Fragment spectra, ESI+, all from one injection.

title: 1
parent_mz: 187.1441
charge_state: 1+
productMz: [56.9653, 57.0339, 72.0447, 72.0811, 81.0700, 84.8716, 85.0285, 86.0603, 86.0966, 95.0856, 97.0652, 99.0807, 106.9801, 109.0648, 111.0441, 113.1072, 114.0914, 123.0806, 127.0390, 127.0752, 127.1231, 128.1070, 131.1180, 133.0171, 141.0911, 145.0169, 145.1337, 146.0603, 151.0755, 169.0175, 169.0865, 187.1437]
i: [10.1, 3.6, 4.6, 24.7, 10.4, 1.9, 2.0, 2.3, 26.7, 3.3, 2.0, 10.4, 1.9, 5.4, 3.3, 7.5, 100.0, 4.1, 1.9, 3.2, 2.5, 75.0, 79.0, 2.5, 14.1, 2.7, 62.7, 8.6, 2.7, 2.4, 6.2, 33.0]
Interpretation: Ion C9H19N2O2+, likely [M+H]+ of C9H18N2O2; structure open. Elutes at 0.6 min.
Peaks:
  187.1437 precursor
  145.1337 C7H17N2O+
  141.0911 C8H13O2+
  131.1180 C6H15N2O+
  128.1070 C7H14NO+
  123.0806 C8H11O+
  114.0914 C6H12NO+
  113.1072 C6H13N2+
  109.0648 C7H9O+
  99.0807 C6H11O+
  86.0966 C5H12N+
  81.0700 C6H9+
  72.0811 C4H10N+
  72.0447 C3H6NO+
Structure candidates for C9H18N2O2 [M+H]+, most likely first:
  0.23 N-(4-acetamidobutyl)propanamide, CCC(=O)NCCCCNC(C)=O (in silico)
  0.77 not listed

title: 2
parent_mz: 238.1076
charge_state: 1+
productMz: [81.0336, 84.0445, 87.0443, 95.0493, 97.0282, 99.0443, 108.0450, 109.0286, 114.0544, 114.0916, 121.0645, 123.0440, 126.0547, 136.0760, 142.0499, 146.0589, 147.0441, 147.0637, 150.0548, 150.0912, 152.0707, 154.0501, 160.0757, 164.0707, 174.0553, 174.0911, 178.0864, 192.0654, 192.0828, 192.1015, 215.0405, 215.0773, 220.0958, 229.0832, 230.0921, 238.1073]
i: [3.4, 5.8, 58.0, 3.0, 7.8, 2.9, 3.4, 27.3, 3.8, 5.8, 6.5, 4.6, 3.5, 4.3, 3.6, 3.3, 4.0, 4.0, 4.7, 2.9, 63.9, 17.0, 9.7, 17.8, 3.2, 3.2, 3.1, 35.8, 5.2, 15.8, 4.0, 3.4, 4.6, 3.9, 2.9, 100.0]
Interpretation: Composition C12H16NO4+; not identified further. Elutes at 0.4 min.
Peaks:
  238.1073 precursor
  192.1015 C11H14NO2+
  192.0654 C10H10NO3+
  178.0864 C10H12NO2+
  174.0911 C11H12NO+
  174.0553 C10H8NO2+
  164.0707 C9H10NO2+
  160.0757 C10H10NO+
  154.0501 C7H8NO3+
  152.0707 C8H10NO2+
  150.0912 C9H12NO+
  150.0548 C8H8NO2+
  147.0441 C9H7O2+
  142.0499 C6H8NO3+
  136.0760 C8H10NO+
  126.0547 C6H8NO2+
  123.0440 C7H7O2+
  121.0645 C8H9O+
  114.0916 C6H12NO+
  114.0544 C5H8NO2+
  109.0286 C6H5O2+
  108.0450 C6H6NO+
  99.0443 C5H7O2+
  97.0282 C5H5O2+
  95.0493 C6H7O+
  87.0443 C4H7O2+
  84.0445 C4H6NO+
  81.0336 C5H5O+

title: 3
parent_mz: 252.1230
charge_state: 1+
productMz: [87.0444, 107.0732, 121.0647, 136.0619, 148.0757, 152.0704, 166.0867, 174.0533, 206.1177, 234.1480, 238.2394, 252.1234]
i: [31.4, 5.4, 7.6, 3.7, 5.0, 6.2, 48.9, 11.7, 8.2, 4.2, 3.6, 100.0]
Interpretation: Ion C13H18NO4+, likely [M+H]+ of C13H17NO4; structure open. Elutes at 0.5 min.
Peaks:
  252.1234 precursor
  206.1177 C12H16NO2+
  166.0867 C9H12NO2+
  152.0704 C8H10NO2+
  148.0757 C9H10NO+
  121.0647 C8H9O+
  107.0732 C7H9N+•
  87.0444 C4H7O2+
Structure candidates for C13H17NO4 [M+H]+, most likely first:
  0.22 CN(C)c1ccc(C(=O)OCCCC(=O)O)cc1 (in silico)
  0.78 not listed

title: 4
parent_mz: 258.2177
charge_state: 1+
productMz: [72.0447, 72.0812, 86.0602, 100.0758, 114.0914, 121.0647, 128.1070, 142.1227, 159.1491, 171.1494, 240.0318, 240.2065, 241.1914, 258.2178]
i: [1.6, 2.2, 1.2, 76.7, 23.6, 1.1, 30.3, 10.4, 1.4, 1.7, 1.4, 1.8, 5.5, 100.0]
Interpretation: Ion C13H28N3O2+, likely [M+H]+ of C13H27N3O2; structure open. Elutes at 0.5 min.
Peaks:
  258.2178 precursor
  241.1914 C13H25N2O2+
  142.1227 C8H16NO+
  128.1070 C7H14NO+
  114.0914 C6H12NO+
  100.0758 C5H10NO+
Structure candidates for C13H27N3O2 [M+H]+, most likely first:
  0.12 CCCC(=O)NCCCCNCCCNC(C)=O (in silico)
  0.07 CCCC(=O)NCCCNCCCCNC(C)=O (in silico)
  0.81 not listed

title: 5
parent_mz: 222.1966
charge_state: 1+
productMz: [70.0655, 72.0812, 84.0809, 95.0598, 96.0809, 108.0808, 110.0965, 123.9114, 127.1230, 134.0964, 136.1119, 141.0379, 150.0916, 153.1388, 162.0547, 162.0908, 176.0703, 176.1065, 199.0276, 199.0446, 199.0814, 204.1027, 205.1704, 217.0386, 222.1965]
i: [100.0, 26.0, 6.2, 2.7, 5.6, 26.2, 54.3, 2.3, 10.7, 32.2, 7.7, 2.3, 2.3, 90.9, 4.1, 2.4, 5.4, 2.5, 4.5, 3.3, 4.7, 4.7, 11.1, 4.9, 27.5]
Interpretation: Composition C13H24N3+; not identified further. Elutes at 0.4 min.
Peaks:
  222.1965 precursor
  205.1704 C13H21N2+
  153.1388 C9H17N2+
  136.1119 C9H14N+
  134.0964 C9H12N+
  127.1230 C7H15N2+
  110.0965 C7H12N+
  108.0808 C7H10N+
  96.0809 C6H10N+
  84.0809 C5H10N+
  72.0812 C4H10N+
  70.0655 C4H8N+

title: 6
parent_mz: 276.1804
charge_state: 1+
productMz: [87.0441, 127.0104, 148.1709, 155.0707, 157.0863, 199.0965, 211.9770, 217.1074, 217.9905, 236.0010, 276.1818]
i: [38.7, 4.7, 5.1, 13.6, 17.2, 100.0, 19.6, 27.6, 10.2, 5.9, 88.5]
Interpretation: Composition C13H26NO5+; not identified further. Elutes at 1.3 min.
Peaks:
  276.1818 precursor
  217.1074 C10H17O5+
  199.0965 C10H15O4+
  157.0863 C8H13O3+
  87.0441 C4H7O2+
Structure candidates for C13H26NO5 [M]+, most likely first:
  0.13 C[N+](C)(C)CCOC(=O)CC(O)CCCCC(=O)O (in silico)
  0.87 not listed

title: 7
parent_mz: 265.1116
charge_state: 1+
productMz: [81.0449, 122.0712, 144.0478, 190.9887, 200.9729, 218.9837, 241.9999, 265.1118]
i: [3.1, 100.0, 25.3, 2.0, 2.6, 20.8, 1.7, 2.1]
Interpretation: Composition C12H17N4OS+; not identified further. Class: Diazines. Elutes at 0.2 min.
Peaks:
  265.1118 precursor
  144.0478 C6H10NOS+
  122.0712 C6H8N3+

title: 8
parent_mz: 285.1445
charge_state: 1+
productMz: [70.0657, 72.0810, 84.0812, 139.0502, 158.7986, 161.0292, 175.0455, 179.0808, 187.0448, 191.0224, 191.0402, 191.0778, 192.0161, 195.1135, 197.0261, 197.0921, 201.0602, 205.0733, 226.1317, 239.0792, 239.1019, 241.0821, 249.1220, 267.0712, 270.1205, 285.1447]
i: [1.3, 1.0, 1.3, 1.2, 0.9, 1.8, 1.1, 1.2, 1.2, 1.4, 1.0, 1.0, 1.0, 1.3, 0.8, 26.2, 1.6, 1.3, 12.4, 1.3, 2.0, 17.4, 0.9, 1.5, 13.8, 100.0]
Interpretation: Palythene, C13H20N2O5, [M+H]+, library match (level 2). SMILES CC=CNC1=C(OC)C(=NCC(=O)O)CC(O)(CO)C1 The spectrum does not separate it from CCC=NC1=C(OC)C(=NCC(=O)O)CC(O)(CO)C1. Elutes at 0.4 min.
Peaks:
  285.1447 precursor
  270.1205 C12H18N2O5+•
  241.0821 C10H13N2O5+
  239.1019 C11H15N2O4+
  226.1317 C11H18N2O3+•
  197.0921 C9H13N2O3+
  195.1135 C10H15N2O2+
  179.0808 C9H11N2O2+

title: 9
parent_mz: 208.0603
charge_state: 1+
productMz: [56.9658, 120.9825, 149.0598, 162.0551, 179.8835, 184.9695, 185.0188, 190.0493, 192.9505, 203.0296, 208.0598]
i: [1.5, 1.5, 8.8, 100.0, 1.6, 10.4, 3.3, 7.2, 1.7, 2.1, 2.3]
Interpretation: Ion C10H10NO4+, likely [M+H]+ of C10H9NO4; structure open. Elutes at 1.3 min.
Peaks:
  208.0598 precursor
  190.0493 C10H8NO3+
  162.0551 C9H8NO2+
  149.0598 C9H9O2+

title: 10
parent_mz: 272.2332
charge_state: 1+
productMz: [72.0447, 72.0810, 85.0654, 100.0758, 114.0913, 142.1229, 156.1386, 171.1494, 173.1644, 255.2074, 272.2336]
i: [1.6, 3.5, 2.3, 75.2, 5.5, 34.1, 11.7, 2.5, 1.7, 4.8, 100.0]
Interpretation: Ion C14H30N3O2+, likely [M+H]+ of C14H29N3O2; structure open. Elutes at 1.2 min.
Peaks:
  272.2336 precursor
  255.2074 C14H27N2O2+
  156.1386 C9H18NO+
  142.1229 C8H16NO+
  114.0913 C6H12NO+
  100.0758 C5H10NO+
  72.0810 C4H10N+
Structure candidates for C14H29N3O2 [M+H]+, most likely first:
  0.16 CCCCC(=O)NCCCCNCCCNC(C)=O (in silico)
  0.05 CCCCC(=O)NCCCNCCCCNC(C)=O (in silico)
  0.79 not listed

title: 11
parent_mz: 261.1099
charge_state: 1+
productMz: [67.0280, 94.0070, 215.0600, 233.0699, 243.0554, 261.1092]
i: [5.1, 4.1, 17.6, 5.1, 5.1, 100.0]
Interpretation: Unassigned. Elutes at 1.0 min.

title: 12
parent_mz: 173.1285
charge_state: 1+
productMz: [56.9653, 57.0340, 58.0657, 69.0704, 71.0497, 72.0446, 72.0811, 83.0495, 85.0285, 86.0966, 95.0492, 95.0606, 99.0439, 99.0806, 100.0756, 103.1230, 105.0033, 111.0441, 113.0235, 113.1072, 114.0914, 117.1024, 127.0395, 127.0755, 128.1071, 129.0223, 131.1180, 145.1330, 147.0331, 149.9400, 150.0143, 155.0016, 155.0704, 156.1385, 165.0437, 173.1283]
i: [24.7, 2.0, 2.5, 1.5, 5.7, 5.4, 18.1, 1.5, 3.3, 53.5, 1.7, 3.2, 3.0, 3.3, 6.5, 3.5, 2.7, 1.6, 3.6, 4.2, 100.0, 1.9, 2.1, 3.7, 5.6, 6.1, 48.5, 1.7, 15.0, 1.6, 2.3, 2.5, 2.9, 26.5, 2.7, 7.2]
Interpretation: Ion C8H17N2O2+, likely [M+H]+ of C8H16N2O2; structure open. Elutes at 0.5 min.
Peaks:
  173.1283 precursor
  131.1180 C6H15N2O+
  128.1071 C7H14NO+
  114.0914 C6H12NO+
  113.1072 C6H13N2+
  100.0756 C5H10NO+
  86.0966 C5H12N+
  72.0811 C4H10N+
  72.0446 C3H6NO+
  71.0497 C4H7O+
Structure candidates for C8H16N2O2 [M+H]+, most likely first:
  0.30 N-(4-acetamidobutyl)acetamide, CC(=O)NCCCCNC(C)=O
  0.03 N-(5-formamidopentyl)acetamide, CC(=O)NCCCCCNC=O (in silico)
  0.67 not listed

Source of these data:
Organism or sample type: Homo sapiens
Acquired on: Q Exactive
Study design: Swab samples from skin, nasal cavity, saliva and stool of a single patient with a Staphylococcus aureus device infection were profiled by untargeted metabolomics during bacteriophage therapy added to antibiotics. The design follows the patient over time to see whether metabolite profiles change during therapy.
Sample metadata: material: feces swab; clinical group: Staphylococcus aureus device infection; method: C18 reverse phase, positive ESI, Q Exactive; extract: ethanol-water (9:1); treatment: bacteriophage therapy with antibiotics; time: day 9
Study: Bacteriophage
Tags: Bacteriophage, Bacteria, Infection, Swabs, Human, metabolomics
